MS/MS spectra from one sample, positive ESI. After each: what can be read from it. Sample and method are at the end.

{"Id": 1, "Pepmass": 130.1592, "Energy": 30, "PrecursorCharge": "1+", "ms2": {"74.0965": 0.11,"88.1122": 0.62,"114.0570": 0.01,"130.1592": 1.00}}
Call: Ion formula C8H20N+; adduct and structure open. Class: Organonitrogen compounds. (p = 1.00). It comes off at 761 s.
Peak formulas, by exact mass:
- 74.0965 C4H12N+
- 88.1122 C5H14N+
- 130.1592 C8H20N+ precursor

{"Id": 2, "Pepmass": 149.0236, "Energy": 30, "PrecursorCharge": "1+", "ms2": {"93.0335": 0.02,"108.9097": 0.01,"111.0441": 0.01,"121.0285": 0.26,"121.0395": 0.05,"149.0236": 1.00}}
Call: Ion formula C8H5O3+; adduct and structure open. (p = 1.00). It comes off at 761 s.
Peak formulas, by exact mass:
- 93.0335 C6H5O+
- 121.0285 C7H5O2+
- 149.0236 C8H5O3+ precursor

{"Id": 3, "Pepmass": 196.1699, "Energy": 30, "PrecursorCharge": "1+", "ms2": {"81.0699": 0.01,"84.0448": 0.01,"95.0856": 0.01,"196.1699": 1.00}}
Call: Ion formula C12H22NO+; adduct and structure open. (p = 1.00). It comes off at 761 s.
Peak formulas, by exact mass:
- 81.0699 C6H9+
- 84.0448 C4H6NO+
- 95.0856 C7H11+
- 196.1699 C12H22NO+ precursor

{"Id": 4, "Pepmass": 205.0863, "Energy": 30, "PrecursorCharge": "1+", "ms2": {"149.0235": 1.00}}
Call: Ion formula C12H13O3+; adduct and structure open. Possibly formed in the source. (p = 0.97). It comes off at 761 s.
Peak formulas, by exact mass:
- 149.0235 C8H5O3+

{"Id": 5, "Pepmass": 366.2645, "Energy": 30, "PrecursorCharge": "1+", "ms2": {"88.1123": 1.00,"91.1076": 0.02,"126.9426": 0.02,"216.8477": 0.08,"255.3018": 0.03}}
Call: Ion formula C21H36NO4+; adduct and structure open. (p = 0.96). It comes off at 763 s.
Chance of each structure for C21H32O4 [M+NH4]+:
- 0.10 CC(=O)C1(O)CCC2C3CCC4CC(O)CCC4(C)C3C(=O)CC21C
- 0.90 none of these
Peak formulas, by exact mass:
- 88.1123 C5H14N+

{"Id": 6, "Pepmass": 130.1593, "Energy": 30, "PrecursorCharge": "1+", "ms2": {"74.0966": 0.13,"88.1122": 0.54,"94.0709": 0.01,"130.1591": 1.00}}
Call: Ion formula C8H20N+; adduct and structure open. (p = 1.00). It comes off at 764 s.
Peak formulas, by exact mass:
- 74.0966 C4H12N+
- 88.1122 C5H14N+
- 130.1591 C8H20N+ precursor

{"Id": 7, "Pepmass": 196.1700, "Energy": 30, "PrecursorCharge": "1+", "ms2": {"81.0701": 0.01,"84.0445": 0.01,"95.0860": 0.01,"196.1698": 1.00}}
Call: Ion formula C12H22NO+; adduct and structure open. (p = 1.00). It comes off at 764 s.
Peak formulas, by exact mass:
- 81.0701 C6H9+
- 84.0445 C4H6NO+
- 95.0860 C7H11+
- 196.1698 C12H22NO+ precursor

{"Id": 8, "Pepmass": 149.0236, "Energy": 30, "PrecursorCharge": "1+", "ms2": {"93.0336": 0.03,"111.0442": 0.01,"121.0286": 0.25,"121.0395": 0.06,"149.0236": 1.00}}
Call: Ion formula C8H5O3+; adduct and structure open. (p = 1.00). It comes off at 764 s.
Peak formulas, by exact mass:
- 93.0336 C6H5O+
- 121.0286 C7H5O2+
- 149.0236 C8H5O3+ precursor

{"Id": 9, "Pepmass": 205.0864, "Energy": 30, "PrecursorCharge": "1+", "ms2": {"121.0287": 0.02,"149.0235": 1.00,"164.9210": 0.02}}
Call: Ion formula C12H13O3+; adduct and structure open. Possibly formed in the source. (p = 1.00). It comes off at 764 s.
Peak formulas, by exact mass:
- 149.0235 C8H5O3+

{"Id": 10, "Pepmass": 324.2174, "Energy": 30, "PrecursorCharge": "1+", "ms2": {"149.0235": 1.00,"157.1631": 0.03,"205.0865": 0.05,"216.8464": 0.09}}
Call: Ion formula C18H30NO4+; adduct and structure open. Class: Benzene and substituted derivatives. (p = 0.97). It comes off at 766 s.
Peak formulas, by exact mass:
- 149.0235 C8H5O3+

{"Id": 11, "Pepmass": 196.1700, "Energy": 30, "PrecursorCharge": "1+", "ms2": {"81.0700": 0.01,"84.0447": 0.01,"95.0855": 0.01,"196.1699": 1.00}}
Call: Ion formula C12H22NO+; adduct and structure open. (p = 1.00). It comes off at 766 s.
Peak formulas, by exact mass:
- 81.0700 C6H9+
- 84.0447 C4H6NO+
- 95.0855 C7H11+
- 196.1699 C12H22NO+ precursor

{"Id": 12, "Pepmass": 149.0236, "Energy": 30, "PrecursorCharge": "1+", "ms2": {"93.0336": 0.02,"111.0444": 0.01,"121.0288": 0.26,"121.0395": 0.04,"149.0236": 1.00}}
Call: Ion formula C8H5O3+; adduct and structure open. (p = 1.00). It comes off at 767 s.
Peak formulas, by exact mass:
- 93.0336 C6H5O+
- 121.0288 C7H5O2+
- 149.0236 C8H5O3+ precursor

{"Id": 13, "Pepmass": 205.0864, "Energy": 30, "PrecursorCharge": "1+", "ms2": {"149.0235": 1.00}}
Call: Ion formula C12H13O3+; adduct and structure open. (p = 0.94). It comes off at 767 s.
Peak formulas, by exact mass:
- 149.0235 C8H5O3+

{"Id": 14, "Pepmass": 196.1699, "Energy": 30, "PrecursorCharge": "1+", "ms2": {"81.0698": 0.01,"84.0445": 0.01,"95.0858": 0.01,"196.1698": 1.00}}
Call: Ion formula C12H22NO+; adduct and structure open. (p = 1.00). It comes off at 769 s.
Peak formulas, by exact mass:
- 81.0698 C6H9+
- 84.0445 C4H6NO+
- 95.0858 C7H11+
- 196.1698 C12H22NO+ precursor

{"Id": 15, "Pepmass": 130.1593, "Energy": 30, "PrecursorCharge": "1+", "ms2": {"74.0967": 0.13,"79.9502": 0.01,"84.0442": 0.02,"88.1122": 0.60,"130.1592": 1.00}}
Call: Ion formula C8H20N+; adduct and structure open. Class: Organonitrogen compounds. (p = 1.00). It comes off at 769 s.
Peak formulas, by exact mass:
- 74.0967 C4H12N+
- 88.1122 C5H14N+
- 130.1592 C8H20N+ precursor

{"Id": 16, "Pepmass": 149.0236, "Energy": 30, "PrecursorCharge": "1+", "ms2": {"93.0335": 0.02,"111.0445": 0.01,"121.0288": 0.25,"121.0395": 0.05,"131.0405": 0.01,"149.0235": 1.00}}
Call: Ion formula C8H5O3+; adduct and structure open. (p = 1.00). It comes off at 769 s.
Peak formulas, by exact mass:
- 93.0335 C6H5O+
- 121.0288 C7H5O2+
- 149.0235 C8H5O3+ precursor

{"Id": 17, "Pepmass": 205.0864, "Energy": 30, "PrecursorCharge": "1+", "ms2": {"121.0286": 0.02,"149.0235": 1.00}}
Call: Ion formula C12H13O3+; adduct and structure open. Possibly formed in the source. (p = 1.00). It comes off at 770 s.
Peak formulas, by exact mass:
- 149.0235 C8H5O3+

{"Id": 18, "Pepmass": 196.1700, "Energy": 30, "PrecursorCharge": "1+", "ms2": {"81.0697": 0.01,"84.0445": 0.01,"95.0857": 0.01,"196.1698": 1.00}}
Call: Ion formula C12H22NO+; adduct and structure open. (p = 1.00). It comes off at 771 s.
Peak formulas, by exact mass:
- 81.0697 C6H9+
- 84.0445 C4H6NO+
- 95.0857 C7H11+
- 196.1698 C12H22NO+ precursor

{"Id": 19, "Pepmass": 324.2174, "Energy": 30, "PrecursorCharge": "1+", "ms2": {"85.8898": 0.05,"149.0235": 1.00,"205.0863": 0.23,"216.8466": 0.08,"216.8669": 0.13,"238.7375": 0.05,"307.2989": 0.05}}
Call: Ion C18H30NO4+, likely [M+NH4]+ of C18H26O4; structure open. Class: Benzene and substituted derivatives. (p = 0.94). It comes off at 771 s.
Peak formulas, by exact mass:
- 149.0235 C8H5O3+

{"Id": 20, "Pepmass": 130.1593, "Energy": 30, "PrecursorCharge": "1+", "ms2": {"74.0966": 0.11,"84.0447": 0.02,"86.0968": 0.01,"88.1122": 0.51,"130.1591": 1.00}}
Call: Ion formula C8H20N+; adduct and structure open. Class: Organonitrogen compounds. (p = 1.00). It comes off at 772 s.
Peak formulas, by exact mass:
- 74.0966 C4H12N+
- 88.1122 C5H14N+
- 130.1591 C8H20N+ precursor

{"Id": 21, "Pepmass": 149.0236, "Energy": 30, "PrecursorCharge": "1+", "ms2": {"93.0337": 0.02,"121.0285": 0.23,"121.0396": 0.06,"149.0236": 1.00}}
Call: Ion formula C8H5O3+; adduct and structure open. (p = 1.00). It comes off at 772 s.
Peak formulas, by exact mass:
- 93.0337 C6H5O+
- 121.0285 C7H5O2+
- 149.0236 C8H5O3+ precursor

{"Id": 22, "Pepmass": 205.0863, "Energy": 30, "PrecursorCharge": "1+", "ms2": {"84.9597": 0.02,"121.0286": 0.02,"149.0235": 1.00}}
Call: Ion formula C12H13O3+; adduct and structure open. Possibly formed in the source. (p = 1.00). It comes off at 773 s.
Peak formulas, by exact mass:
- 149.0235 C8H5O3+

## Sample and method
Sample origin: Arabidopsis thaliana
Acquired on: Thermo Q Exactive HF hybrid Orbitrap
Method: lipidomics, CSH C18, positive mode
Material: plant tissue
Dataset: Arabidopsis Nit1 knockout metabolomics
